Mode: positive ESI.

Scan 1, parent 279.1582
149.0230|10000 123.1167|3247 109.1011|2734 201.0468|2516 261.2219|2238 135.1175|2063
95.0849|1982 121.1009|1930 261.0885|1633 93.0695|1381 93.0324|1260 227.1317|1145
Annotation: Fragments: 149.0230 C8H5O3+, 123.1167 C9H15+. Likely formula C16H22O4 ([M+H]+, ion C16H23O4+). Class: Benzene and substituted derivatives. It comes off at 785 s.
Chance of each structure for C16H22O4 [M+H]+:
  30% Dibutyl phthalate, CCCCOC(=O)c1ccccc1C(=O)OCCCC
  5% Diisobutyl phthalate, CC(C)COC(=O)c1ccccc1C(=O)OCC(C)C
  65% something else

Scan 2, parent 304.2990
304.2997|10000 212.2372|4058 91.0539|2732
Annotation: Fragment formulas: 212.2372 C14H30N+, 91.0539 C7H7+. Benzododecinium, CCCCCCCCCCCC[N+](C)(C)Cc1ccccc1 or a close isomer (C21H38N, [M]+). Class: Benzene and substituted derivatives. It comes off at 862 s.
Chance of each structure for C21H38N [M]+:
  97% Benzododecinium, CCCCCCCCCCCC[N+](C)(C)Cc1ccccc1
  3% something else

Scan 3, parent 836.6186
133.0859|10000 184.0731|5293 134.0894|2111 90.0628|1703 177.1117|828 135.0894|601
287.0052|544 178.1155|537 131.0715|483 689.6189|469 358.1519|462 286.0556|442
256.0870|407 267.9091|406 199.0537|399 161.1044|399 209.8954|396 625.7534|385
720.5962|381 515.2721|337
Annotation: Level 3: PC 40:5 | C48H86NO8P | [M+H]+. It comes off at 1096 s.

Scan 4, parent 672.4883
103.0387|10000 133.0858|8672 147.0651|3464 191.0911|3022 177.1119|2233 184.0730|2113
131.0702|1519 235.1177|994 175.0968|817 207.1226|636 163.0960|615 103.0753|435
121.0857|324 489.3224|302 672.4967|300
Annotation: Main product ions: 191.0911 C8H15O5+, 147.0651 C6H11O4+, 133.0858 C6H13O3+, 103.0387 C4H7O3+. Likely formula C33H66O12 ([M+NH4]+, ion C33H70NO12+). Class: Carboxylic acids and derivatives. It comes off at 1125 s.
Chance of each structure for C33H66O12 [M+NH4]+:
  19% CCCCCCCCCCCCCOCCOCCOCCOCCOCCOCCOCCOCCOCCOCC(=O)O
  4% CCCCCCCCCCCCCOC(=O)COCCOCCOCCOCCOCCOCCOCCOCCOCCO (in silico)
  77% something else

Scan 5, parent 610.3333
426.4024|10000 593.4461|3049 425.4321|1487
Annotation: Not annotated. It comes off at 1166 s.

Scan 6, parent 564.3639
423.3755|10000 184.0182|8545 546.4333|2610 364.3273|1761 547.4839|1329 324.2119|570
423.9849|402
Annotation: No annotation. It comes off at 1249 s.

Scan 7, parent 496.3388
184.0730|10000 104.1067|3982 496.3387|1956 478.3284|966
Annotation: Peaks explained: 184.0730 C5H15NO4P+, 104.1067 C5H14NO+. [M+H]+ of LPC 16:0, C24H50NO7P (rule-based lipid annotation). It comes off at 1262 s.

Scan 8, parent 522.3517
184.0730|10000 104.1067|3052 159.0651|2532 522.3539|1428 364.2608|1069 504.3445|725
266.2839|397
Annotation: Fragment formulas: 504.3445 C26H51NO6P+, 364.2608 C18H39NO4P+, 184.0730 C5H15NO4P+, 159.0651 C7H11O4+, 104.1067 C5H14NO+. LPC 18:1, C26H52NO7P, [M+H]+; lysophosphatidylcholine by its class-specific fragments. It comes off at 1279 s.

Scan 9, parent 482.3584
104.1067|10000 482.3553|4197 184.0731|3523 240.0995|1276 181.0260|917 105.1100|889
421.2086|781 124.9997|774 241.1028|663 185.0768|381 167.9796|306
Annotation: Peaks explained: 184.0731 C5H15NO4P+, 104.1067 C5H14NO+. Lipid LPC O-16:0 (C24H52NO6P, [M+H]+), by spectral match. Belongs to ether lysophosphatidylcholine. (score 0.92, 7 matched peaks). It comes off at 1292 s.

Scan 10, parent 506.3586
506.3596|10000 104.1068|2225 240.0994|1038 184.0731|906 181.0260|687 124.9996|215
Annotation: Main product ions: 240.0994 C8H19NO5P+, 184.0731 C5H15NO4P+, 181.0260 C5H10O5P+, 124.9996 C2H6O4P+, 104.1068 C5H14NO+. Lipid LPC O-18:2 (C26H52NO6P, [M+H]+); chains and positions are not fixed. It comes off at 1332 s.

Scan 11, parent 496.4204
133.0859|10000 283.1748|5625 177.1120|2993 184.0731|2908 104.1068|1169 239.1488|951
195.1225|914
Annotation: Fragment formulas: 283.1748 C12H27O7+, 239.1488 C10H23O6+, 195.1225 C8H19O5+. Likely formula C26H54O7 ([M+NH4]+, ion C26H58NO7+). Class: Organooxygen compounds. It comes off at 1360 s.
Chance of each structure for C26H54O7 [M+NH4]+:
  43% 3,6,9,12,15,18-Hexaoxadotriacontan-1-ol, CCCCCCCCCCCCCCOCCOCCOCCOCCOCCOCCO
  7% CCCCCCCCCCCCC(C)OCCOCCOCCOCCOCCOCCO (in silico)
  50% something else

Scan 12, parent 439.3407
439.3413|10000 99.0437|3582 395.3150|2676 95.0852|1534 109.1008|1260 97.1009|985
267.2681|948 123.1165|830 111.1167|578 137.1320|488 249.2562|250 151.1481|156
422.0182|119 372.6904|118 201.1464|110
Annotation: Fragment formulas: 395.3150 C24H43O4+, 267.2681 C18H35O+, 109.1008 C8H13+, 99.0437 C5H7O2+, 97.1009 C7H13+, 95.0852 C7H11+. C26H47O5+ fits the precursor and fragments; [M+H]+ of C26H46O5. Structure not assigned. It comes off at 1440 s.

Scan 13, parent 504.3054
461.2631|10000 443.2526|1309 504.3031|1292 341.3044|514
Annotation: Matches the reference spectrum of LPE 18:0: C23H48NO7P, ion [M+Na]+. (lysophosphatidylethanolamine). It comes off at 1451 s.

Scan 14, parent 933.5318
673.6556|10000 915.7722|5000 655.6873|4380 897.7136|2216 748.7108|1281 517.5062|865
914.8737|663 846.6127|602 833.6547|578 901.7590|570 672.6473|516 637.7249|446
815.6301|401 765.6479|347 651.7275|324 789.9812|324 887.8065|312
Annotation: Unknown. It comes off at 1466 s.

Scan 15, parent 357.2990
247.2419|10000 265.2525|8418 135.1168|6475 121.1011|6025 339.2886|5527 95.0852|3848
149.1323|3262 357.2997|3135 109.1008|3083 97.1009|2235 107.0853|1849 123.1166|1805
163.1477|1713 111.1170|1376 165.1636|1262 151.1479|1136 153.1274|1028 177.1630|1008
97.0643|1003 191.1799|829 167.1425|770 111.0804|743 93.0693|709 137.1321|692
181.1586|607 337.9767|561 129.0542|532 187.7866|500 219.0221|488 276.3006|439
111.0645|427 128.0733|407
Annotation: Fragments: 265.2525 C18H33O+, 247.2419 C18H31+, 135.1168 C10H15+. Lipid MG 18:1 (C21H40O4, [M+H]+), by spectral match. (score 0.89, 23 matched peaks). It comes off at 1493 s.

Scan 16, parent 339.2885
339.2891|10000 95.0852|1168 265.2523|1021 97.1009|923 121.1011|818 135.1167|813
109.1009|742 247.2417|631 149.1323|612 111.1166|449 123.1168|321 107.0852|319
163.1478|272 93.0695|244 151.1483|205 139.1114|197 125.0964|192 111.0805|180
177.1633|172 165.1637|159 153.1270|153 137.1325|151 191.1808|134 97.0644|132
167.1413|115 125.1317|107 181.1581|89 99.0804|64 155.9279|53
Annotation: Fragment formulas: 265.2523 C18H33O+, 135.1167 C10H15+, 121.1011 C9H13+, 109.1009 C8H13+, 97.1009 C7H13+, 95.0852 C7H11+. Ion formula C21H39O3+; adduct and structure open. It comes off at 1494 s.

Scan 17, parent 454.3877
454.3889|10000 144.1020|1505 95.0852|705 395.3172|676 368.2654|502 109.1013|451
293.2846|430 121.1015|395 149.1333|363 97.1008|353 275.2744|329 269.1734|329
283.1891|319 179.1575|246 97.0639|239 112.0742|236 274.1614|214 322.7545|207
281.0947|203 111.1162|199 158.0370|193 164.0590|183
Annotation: Fragments: 395.3172 C24H43O4+, 293.2846 C20H37O+, 144.1020 C7H14NO2+, 121.1015 C9H13+, 109.1013 C8H13+, 95.0852 C7H11+. Ion formula C27H52NO4+; adduct and structure open. It comes off at 1550 s.

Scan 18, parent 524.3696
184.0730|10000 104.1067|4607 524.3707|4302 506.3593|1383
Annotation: Peaks explained: 506.3593 C26H53NO6P+, 184.0730 C5H15NO4P+, 104.1067 C5H14NO+. Level 3: LPC 18:0 | C26H54NO7P | [M+H]+. It comes off at 1576 s.

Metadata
Source: Papio anubis
Acquired on: LTQ Orbitrap Velos (Thermo Scientific)
Sample metadata: material: fetal cardiac tissue
Data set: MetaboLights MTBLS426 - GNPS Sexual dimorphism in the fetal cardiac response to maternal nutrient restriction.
